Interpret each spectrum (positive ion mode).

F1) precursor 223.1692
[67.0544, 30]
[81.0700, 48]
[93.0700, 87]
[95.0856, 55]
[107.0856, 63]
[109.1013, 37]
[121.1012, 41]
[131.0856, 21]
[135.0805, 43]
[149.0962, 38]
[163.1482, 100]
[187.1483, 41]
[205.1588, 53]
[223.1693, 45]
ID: Composition C14H23O2+; not identified further. (p = 1.00). RT = 400 s.
Peak assignments: 67.0544 C5H7+ (C9H16O2 lost) | 81.0700 C6H9+ (C8H14O2 lost) | 93.0700 C7H9+ (C7H14O2 lost) | 95.0856 C7H11+ (C7H12O2 lost) | 107.0856 C8H11+ (C6H12O2 lost) | 109.1013 C8H13+ (C6H10O2 lost) | 135.0805 C9H11O+ (C5H12O lost) | 149.0962 C10H13O+ (C4H10O lost) | 163.1482 C12H19+ (C2H4O2 lost) | 187.1483 C14H19+ (2 H2O lost) | 205.1588 C14H21O+ (H2O lost) | 223.1693 C14H23O2+ (precursor)

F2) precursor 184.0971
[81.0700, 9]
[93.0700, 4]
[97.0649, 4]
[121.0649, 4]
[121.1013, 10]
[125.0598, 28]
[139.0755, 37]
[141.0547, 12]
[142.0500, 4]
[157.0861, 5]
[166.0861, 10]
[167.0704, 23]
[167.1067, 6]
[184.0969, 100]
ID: Composition C9H14NO3+; not identified further. (p = 1.00). RT = 402 s.
Peak assignments: 81.0700 C6H9+ (C3H5NO3 lost) | 93.0700 C7H9+ (C2H5NO3 lost) | 97.0649 C6H9O+ (C3H5NO2 lost) | 121.0649 C8H9O+ (CH5NO2 lost) | 125.0598 C7H9O2+ (C2H5NO lost) | 139.0755 C8H11O2+ (CH3NO lost) | 141.0547 C7H9O3+ (C2H5N lost) | 142.0500 C6H8NO3+ (C3H6 lost) | 157.0861 C8H13O3+ (HCN lost) | 166.0861 C9H12NO2+ (H2O lost) | 167.0704 C9H11O3+ (NH3 lost) | 184.0969 C9H14NO3+ (precursor)

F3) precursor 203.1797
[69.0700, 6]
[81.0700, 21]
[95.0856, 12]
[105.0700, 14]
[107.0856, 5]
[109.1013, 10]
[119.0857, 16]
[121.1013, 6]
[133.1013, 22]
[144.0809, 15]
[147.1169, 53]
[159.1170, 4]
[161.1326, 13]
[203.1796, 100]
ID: Composition C15H23+; not identified further. (p = 1.00). RT = 400 s.
Peak assignments: 69.0700 C5H9+ (C10H14 lost) | 81.0700 C6H9+ (C9H14 lost) | 95.0856 C7H11+ (C8H12 lost) | 105.0700 C8H9+ (C7H14 lost) | 107.0856 C8H11+ (C7H12 lost) | 109.1013 C8H13+ (C7H10 lost) | 119.0857 C9H11+ (C6H12 lost) | 147.1169 C11H15+ (C4H8 lost) | 159.1170 C12H15+ (C3H8 lost) | 161.1326 C12H17+ (C3H6 lost) | 203.1796 C15H23+ (precursor)

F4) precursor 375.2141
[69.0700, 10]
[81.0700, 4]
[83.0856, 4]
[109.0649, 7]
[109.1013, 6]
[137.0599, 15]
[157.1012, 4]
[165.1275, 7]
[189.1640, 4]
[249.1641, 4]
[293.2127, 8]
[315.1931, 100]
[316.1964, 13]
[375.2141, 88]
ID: C20H32NaO5+; most likely C20H32O5 as [M+Na]+. No structure assigned. (p = 0.94). RT = 399 s.
Peak assignments: 69.0700 C5H9+ | 83.0856 C6H11+ | 109.0649 C7H9O+ | 109.1013 C8H13+ | 137.0599 C8H9O2+ | 165.1275 C11H17O+ | 315.1931 C18H28NaO3+ (C2H4O2 lost) | 375.2141 C20H32NaO5+ (precursor)
Ranked candidates for C20H32O5 [M+Na]+: CC(=O)OC1C(O)C2C(C)(C)CCCC2(C)C2C(=O)CC(C)OC12C: 10% | 4-O-acetyl hygrophorone C12, CCCCCCCCCCCCC(=O)C1(O)C(=O)C=CC1OC(C)=O: 5% | none of these: 85%

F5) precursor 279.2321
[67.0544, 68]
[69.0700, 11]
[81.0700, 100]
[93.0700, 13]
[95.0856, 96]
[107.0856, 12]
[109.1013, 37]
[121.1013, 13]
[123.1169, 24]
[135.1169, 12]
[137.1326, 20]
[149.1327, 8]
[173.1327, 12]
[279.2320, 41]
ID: Composition C18H31O2+; not identified further. (p = 1.00). RT = 399 s.
Peak assignments: 67.0544 C5H7+ | 69.0700 C5H9+ | 81.0700 C6H9+ (C12H22O2 lost) | 93.0700 C7H9+ (C11H22O2 lost) | 95.0856 C7H11+ (C11H20O2 lost) | 107.0856 C8H11+ (C10H20O2 lost) | 109.1013 C8H13+ (C10H18O2 lost) | 123.1169 C9H15+ (C9H16O2 lost) | 135.1169 C10H15+ (C8H16O2 lost) | 137.1326 C10H17+ (C8H14O2 lost) | 149.1327 C11H17+ (C7H14O2 lost) | 279.2320 C18H31O2+ (precursor)

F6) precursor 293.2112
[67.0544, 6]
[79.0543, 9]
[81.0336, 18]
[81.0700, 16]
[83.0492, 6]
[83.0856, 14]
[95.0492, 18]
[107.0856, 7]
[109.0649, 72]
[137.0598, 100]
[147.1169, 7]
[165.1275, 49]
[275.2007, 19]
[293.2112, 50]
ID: Composition C18H29O3+; not identified further. (p = 0.99). RT = 400 s.
Peak assignments: 67.0544 C5H7+ | 79.0543 C6H7+ | 81.0336 C5H5O+ | 81.0700 C6H9+ | 83.0492 C5H7O+ | 83.0856 C6H11+ | 95.0492 C6H7O+ (C12H22O2 lost) | 107.0856 C8H11+ (C10H18O3 lost) | 109.0649 C7H9O+ (C11H20O2 lost) | 137.0598 C8H9O2+ (C10H20O lost) | 147.1169 C11H15+ (C7H14O3 lost) | 165.1275 C11H17O+ (C7H12O2 lost) | 275.2007 C18H27O2+ (H2O lost) | 293.2112 C18H29O3+ (precursor)

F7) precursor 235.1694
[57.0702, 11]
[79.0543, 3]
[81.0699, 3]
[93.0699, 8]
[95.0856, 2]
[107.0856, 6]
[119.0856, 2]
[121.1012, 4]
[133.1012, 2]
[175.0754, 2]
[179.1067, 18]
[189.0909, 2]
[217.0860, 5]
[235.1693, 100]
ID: Composition C15H23O2+; not identified further. (p = 1.00). RT = 400 s.
Peak assignments: 57.0702 C4H9+ (C11H14O2 lost) | 79.0543 C6H7+ (C9H16O2 lost) | 81.0699 C6H9+ (C9H14O2 lost) | 93.0699 C7H9+ (C8H14O2 lost) | 95.0856 C7H11+ (C8H12O2 lost) | 107.0856 C8H11+ (C7H12O2 lost) | 119.0856 C9H11+ (C6H12O2 lost) | 179.1067 C11H15O2+ (C4H8 lost) | 235.1693 C15H23O2+ (precursor)

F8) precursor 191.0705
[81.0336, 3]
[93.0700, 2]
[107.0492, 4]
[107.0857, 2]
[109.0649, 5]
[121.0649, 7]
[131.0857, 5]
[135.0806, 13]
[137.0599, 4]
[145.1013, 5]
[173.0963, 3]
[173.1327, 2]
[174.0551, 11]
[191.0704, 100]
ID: Composition C11H11O3+; not identified further. (p = 0.99). RT = 401 s.
Peak assignments: 81.0336 C5H5O+ (C6H6O2 lost) | 93.0700 C7H9+ (C4H2O3 lost) | 107.0492 C7H7O+ (C4H4O2 lost) | 107.0857 C8H11+ (C3O3 lost) | 109.0649 C7H9O+ (C4H2O2 lost) | 121.0649 C8H9O+ (C3H2O2 lost) | 135.0806 C9H11O+ (C2O2 lost) | 137.0599 C8H9O2+ (C3H2O lost) | 191.0704 C11H11O3+ (precursor)

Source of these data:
Source: Alternaria
Instrument: Q Exactive
Sample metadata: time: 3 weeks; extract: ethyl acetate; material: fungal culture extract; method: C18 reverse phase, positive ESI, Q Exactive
Title: Chemical and Genetic Fungal Diversity
Tags: LCMS, ALTERNARIA
MassIVE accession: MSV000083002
